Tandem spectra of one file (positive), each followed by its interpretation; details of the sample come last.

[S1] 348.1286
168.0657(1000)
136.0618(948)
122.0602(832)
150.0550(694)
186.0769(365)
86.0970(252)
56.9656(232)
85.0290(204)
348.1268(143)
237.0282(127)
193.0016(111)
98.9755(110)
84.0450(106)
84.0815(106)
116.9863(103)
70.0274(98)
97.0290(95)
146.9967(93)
C14H22NO9+; most likely C14H21NO9 as [M+H]+. No structure assigned. Estimated probability 0.94. Collision energy 27.5.
Peak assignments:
348.1268 C14H22NO9+ (precursor)
186.0769 C8H12NO4+
168.0657 C8H10NO3+
150.0550 C8H8NO2+
122.0602 C7H8NO+
97.0290 C5H5O2+
86.0970 C5H12N+
85.0290 C4H5O2+
84.0815 C5H10N+
84.0450 C4H6NO+

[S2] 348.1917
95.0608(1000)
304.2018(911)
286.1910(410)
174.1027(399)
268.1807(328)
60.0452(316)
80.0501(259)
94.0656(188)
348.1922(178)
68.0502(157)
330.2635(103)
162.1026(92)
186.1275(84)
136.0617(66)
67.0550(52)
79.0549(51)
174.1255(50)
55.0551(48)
Formula only (level 4): C18H25N3O4, [M+H]+. Collision energy 27.5.
Peak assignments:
348.1922 C18H26N3O4+ (precursor)
304.2018 C17H26N3O2+ (CO2 lost)
286.1910 C17H24N3O+ (CH2O3 lost)
268.1807 C17H22N3+ (CH4O4 lost)
186.1275 C13H16N+
174.1027 C10H12N3+
162.1026 C9H12N3+
95.0608 C5H7N2+
94.0656 C6H8N+
80.0501 C5H6N+
79.0549 C6H7+
68.0502 C4H6N+
67.0550 C5H7+
60.0452 C2H6NO+
55.0551 C4H7+

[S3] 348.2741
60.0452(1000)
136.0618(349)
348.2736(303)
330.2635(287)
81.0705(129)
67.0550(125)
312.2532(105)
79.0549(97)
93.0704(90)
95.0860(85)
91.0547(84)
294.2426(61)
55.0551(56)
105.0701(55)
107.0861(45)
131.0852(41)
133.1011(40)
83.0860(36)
C18H38NO5+; most likely C18H37NO5 as [M+H]+. No structure assigned. Estimated probability 0.97. Collision energy 27.5.
Peak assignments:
348.2736 C18H38NO5+ (precursor)
330.2635 C18H36NO4+ (H2O lost)
312.2532 C18H34NO3+ (2 H2O lost)
294.2426 C18H32NO2+ (3 H2O lost)
133.1011 C10H13+
131.0852 C10H11+
107.0861 C8H11+
105.0701 C8H9+
95.0860 C7H11+
93.0704 C7H9+
91.0547 C7H7+
81.0705 C6H9+
79.0549 C6H7+
67.0550 C5H7+
60.0452 C2H6NO+
55.0551 C4H7+

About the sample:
Study organism: Sesbania cannabina
Instrument: Q Exactive
Project: Reference metabolome of Sesbania cannabina, several tissues, redundant spectra removed
